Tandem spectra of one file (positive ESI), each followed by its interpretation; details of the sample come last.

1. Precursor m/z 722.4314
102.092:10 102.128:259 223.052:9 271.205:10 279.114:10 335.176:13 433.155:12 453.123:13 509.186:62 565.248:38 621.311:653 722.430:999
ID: No annotation. tR 283 s.

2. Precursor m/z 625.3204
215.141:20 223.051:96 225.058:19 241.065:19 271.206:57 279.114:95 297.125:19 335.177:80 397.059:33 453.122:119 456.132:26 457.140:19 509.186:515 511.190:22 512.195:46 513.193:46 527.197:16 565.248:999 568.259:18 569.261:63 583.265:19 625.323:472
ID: Unknown. tR 285 s.

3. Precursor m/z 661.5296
125.000:12 184.073:750[C5H15NO4P+] 643.518:14 659.399:11 661.528:999[C36H74N2O6P+ precursor]
ID: Ion C36H74N2O6P+, likely [M+H]+ of C36H73N2O6P; structure open. Likely class: Sphingolipids. Confidence 0.99. tR 285 s.

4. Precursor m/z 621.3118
159.080:6 213.163:7 215.142:19[C15H19O+] 223.052:59[C11H12O3P+] 241.062:7 241.195:8 243.174:8 271.206:46[C19H27O+] 279.114:59 297.126:8 321.029:5 335.177:66 377.093:6 397.061:16[C17H19O7P2+] 433.154:25[C19H31O7P2+] 453.124:84[C21H27O7P2+] 509.186:267[C25H35O7P2+] 565.249:185[C29H43O7P2+] 619.315:8 621.312:999[C33H51O7P2+ precursor]
ID: Ion C33H51O7P2+, likely [M+H]+ of C33H50O7P2; structure open. Likely class: Benzene and substituted derivatives. Confidence 0.95. tR 290 s.
Ranked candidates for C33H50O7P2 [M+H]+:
  CC(C)(C)c1ccc(OP2OCC3(CO2)COP(=O)(Oc2ccc(C(C)(C)C)cc2C(C)(C)C)OC3)c(C(C)(C)C)c1, p=0.30
  CC(C)(C)c1ccc(OP2(=O)OCC3(CO2)COP(=O)(c2ccc(C(C)(C)C)cc2C(C)(C)C)OC3)c(C(C)(C)C)c1 (in silico), p=0.04
  not listed, p=0.66

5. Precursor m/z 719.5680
86.095:7 125.001:5 184.072:453[C5H15NO4P+] 264.263:5 301.137:16 301.149:17 441.299:64[C21H46O7P+] 447.333:20 465.346:230[C23H50N2O5P+] 701.550:9 701.568:36 719.568:999[C39H80N2O7P+ precursor]
ID: Ion C39H80N2O7P+, likely [M+H]+ of C39H79N2O7P; structure open. Confidence 0.90. tR 296 s.

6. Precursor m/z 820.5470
184.072:5 637.479:125 761.474:247[C41H71NaO9P+] 817.897:5 820.548:999[C44H80NNaO9P+ precursor]
ID: Ion C44H80NNaO9P+, likely [M+Na]+ of C44H80NO9P; structure open. Likely class: Glycerophospholipids. Confidence 0.92. tR 297 s.

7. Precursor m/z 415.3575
57.074:27 88.113:22 123.082:27 131.086:15 149.094:22 151.074:653[C9H11O2+] 163.073:15 163.112:17 165.090:33[C10H13O2+] 177.090:236[C11H13O2+] 189.126:18 190.099:32 191.107:202[C12H15O2+] 205.122:193[C13H17O2+] 219.135:39 268.971:27 302.144:34 317.247:26[C21H33O2+] 387.329:52 397.354:20 398.366:56 415.357:999[C28H47O2+ precursor]
ID: Composition C28H47O2+; not identified further. Confidence 0.99. tR 303 s.
Ranked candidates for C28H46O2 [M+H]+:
  CC(C)=CCCC(C)CCCC(C)CCCC1(C)CCc2cc(O)c(C)c(C)c2O1, p=0.15
  CC(C)=CCCC(C)CCCC(C)CCCC1(C)CCc2c(C)c(O)cc(C)c2O1, p=0.07
  not listed, p=0.78

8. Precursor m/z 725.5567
125.000:13 184.072:346[C5H15NO4P+] 335.129:14 413.262:8 542.492:29[C36H64NO2+] 643.294:24 643.309:16 666.424:33 666.478:26 684.224:7 707.537:7 725.559:999[C41H78N2O6P+ precursor]
ID: [M+H]+ of SM 36:4;O2, C41H77N2O6P. Confidence 0.93. tR 304 s.

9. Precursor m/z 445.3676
69.071:20[C5H9+] 97.101:14[C7H13+] 109.101:13[C8H13+] 125.133:22[C9H17+] 135.116:21[C10H15+] 137.059:16[C8H9O2+] 139.075:111[C8H11O2+] 149.132:23[C11H17+] 151.075:16[C9H11O2+] 163.147:22[C12H19+] 165.055:38[C9H9O3+] 165.091:54[C10H13O2+] 193.084:39[C11H13O3+] 193.194:13[C14H25+] 289.288:78[C21H37+] 307.299:107[C21H39O+] 399.358:26 409.344:18[C29H45O+] 417.375:33[C28H49O2+] 427.358:93[C29H47O2+] 428.364:28 445.368:999[C29H49O3+ precursor]
ID: Composition C29H49O3+; not identified further. Confidence 0.98. tR 306 s.

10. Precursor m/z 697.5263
86.097:8 146.981:20 474.468:13 492.480:12 514.461:345 638.453:559[C34H66NNaO6P+] 695.286:12 697.527:999[C37H75N2NaO6P+ precursor]
ID: [M+Na]+ of SM 32:1;O2, C37H75N2O6P. Confidence 0.96. tR 306 s.

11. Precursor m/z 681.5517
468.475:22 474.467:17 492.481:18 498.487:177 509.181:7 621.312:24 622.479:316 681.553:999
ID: No confident match or formula. tR 308 s.

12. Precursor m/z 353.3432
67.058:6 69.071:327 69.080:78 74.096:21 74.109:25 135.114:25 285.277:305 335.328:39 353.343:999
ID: No confident match or formula. tR 310 s.

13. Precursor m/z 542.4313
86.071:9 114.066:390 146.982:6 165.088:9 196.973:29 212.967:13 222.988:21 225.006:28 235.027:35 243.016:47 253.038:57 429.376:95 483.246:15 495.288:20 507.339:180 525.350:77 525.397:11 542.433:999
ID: No confident match or formula. tR 327 s.

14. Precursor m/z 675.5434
86.097:8 124.999:11 166.062:6 184.073:534[C5H15NO4P+] 616.177:15 675.545:999[C37H76N2O6P+ precursor]
ID: Level 3: SM 32:1;O2 | C37H75N2O6P | [M+H]+. tR 327 s.

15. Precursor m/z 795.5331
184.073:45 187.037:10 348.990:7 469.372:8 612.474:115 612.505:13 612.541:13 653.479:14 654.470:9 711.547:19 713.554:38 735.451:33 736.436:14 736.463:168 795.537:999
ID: No annotation. tR 328 s.

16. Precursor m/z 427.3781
57.072:71 71.086:35 95.087:33 101.059:28 111.044:24 119.083:24 121.102:119[C9H13+] 135.113:58 139.111:262[C9H15O+] 149.092:41 157.121:21 165.089:67 185.117:999[C10H17O3+] 203.128:144[C10H19O4+] 203.146:36 262.980:23 297.246:131 315.255:231[C18H35O4+] 315.272:30 363.320:48 397.271:33 427.378:690[C26H51O4+ precursor]
ID: Ion C26H51O4+, likely [M+H]+ of C26H50O4; structure open. Likely class: Fatty Acyls. Confidence 0.98. tR 331 s.
Ranked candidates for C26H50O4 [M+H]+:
  Dioctyl sebacate, CCCCCCCCOC(=O)CCCCCCCCC(=O)OCCCCCCCC, p=0.30
  bis (2ethylhexyl) sebacate, CCCCC(CC)COC(=O)CCCCCCCCC(=O)OCC(CC)CCCC, p=0.14
  bis(6-methylheptyl) decanedioate, CC(C)CCCCCOC(=O)CCCCCCCCC(=O)OCCCCCC(C)C, p=0.04
  not listed, p=0.52

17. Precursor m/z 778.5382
184.073:263[C5H15NO4P+] 281.051:8 341.018:6 355.070:15 356.070:8 357.070:15 371.101:18 372.101:10 373.102:16 429.088:6 431.087:10 445.119:7 446.121:5 447.119:11 505.107:9 595.465:9 719.453:11 743.196:16 778.540:999[C44H77NO8P+ precursor]
ID: Fragments are those of a phosphatidylcholine. Mass fits PC 36:6, C44H76NO8P, as [M+H]+. tR 332 s.

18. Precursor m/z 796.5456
146.981:6[C2H5NaO4P+] 184.073:24 465.238:14[C23H39NaO6P+] 524.313:8[C26H48NNaO6P+] 591.507:7 613.482:118 652.463:8[C35H68NNaO6P+] 711.542:30 737.475:123[C39H71NaO9P+] 780.563:7 793.965:5 796.547:999[C42H80NNaO9P+ precursor]
ID: [M+Na]+ of PC 34:2;O, C42H80NO9P. Confidence 0.96. tR 335 s.

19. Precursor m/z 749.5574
184.073:7 566.491:180 690.484:271[C38H70NNaO6P+] 747.133:6 749.558:999[C41H79N2NaO6P+ precursor]
ID: Ion C41H79N2NaO6P+, likely [M+Na]+ of C41H79N2O6P; structure open. Likely class: Sphingolipids. Confidence 0.99. tR 337 s.

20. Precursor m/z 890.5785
86.096:10 184.070:14 203.142:29 219.175:337[C15H23O+] 327.288:59[C20H39O3+] 610.328:27 611.534:29 613.520:999[C40H69O4+] 752.536:27 808.522:58 828.491:26 830.515:28 831.496:36 832.582:21 849.458:13 872.655:11 873.428:16 873.558:128 890.568:453[C46H85NO13P+ precursor]
ID: phosphatidylinositol; PI 37:4; C46H81O13P; [M+NH4]+. tR 338 s.

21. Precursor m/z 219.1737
91.055:49[C7H7+] 105.070:57[C8H9+] 115.054:30[C9H7+] 117.070:36[C9H9+] 119.086:135[C9H11+] 121.101:102[C9H13+] 128.062:30 129.070:32 131.086:44[C10H11+] 133.101:138[C10H13+] 145.101:79[C11H13+] 147.080:30[C10H11O+] 147.117:38[C11H15+] 161.096:30[C11H13O+] 161.132:84[C12H17+] 170.109:34 173.096:45 175.148:47[C13H19+] 187.111:56 188.119:40 203.143:618[C14H19O+] 219.174:999[C15H23O+ precursor]
ID: Composition C15H23O+; not identified further. Confidence 1.00. tR 339 s.

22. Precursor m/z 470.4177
88.075:25[C4H10NO+] 109.099:9 130.077:7 131.088:10 227.200:306[C14H27O2+] 270.242:143[C16H32NO2+] 288.253:58[C16H34NO3+] 468.843:13 468.903:51 470.421:999[C28H56NO4+ precursor]
ID: Composition C28H56NO4+; not identified further. Likely class: Fatty Acyls. Confidence 1.00. tR 339 s.

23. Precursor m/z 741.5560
184.072:12 558.486:163 682.481:262[C36H70NNaO7P+] 730.542:7 731.537:6 741.556:999[C39H79N2NaO7P+ precursor]
ID: Ion C39H79N2NaO7P+, likely [M+Na]+ of C39H79N2O7P; structure open. Likely class: Sphingolipids. Confidence 0.96. tR 339 s.

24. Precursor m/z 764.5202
146.982:8[C2H5NaO4P+] 184.074:71 185.075:16 186.078:12 463.228:8 547.467:8 558.492:42 559.472:10 569.462:13 579.534:78 581.454:124 593.455:25 623.504:62 682.477:28 693.446:27[C37H67NaO8P+] 705.450:125[C38H67NaO8P+] 705.473:14[C38H69NNaO7P+•] 717.438:17 752.519:83 753.532:35 762.076:7 764.524:999[C41H76NNaO8P+ precursor]
ID: Composition C41H76NNaO8P+; not identified further. Likely class: Glycerophospholipids. Confidence 0.97. tR 339 s.

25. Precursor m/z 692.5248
124.997:7 184.073:309[C5H15NO4P+] 185.076:13 186.078:10 301.139:14[C11H26O7P+] 390.378:8 413.268:19[C19H42O7P+] 414.273:25 610.318:17 690.273:13 692.523:999[C37H75NO8P+ precursor]
ID: phosphatidylcholine; PC 29:0; C37H74NO8P; [M+H]+. tR 341 s.

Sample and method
Sample metadata: method: QTOF positive mode; run type: pooled QC
Project: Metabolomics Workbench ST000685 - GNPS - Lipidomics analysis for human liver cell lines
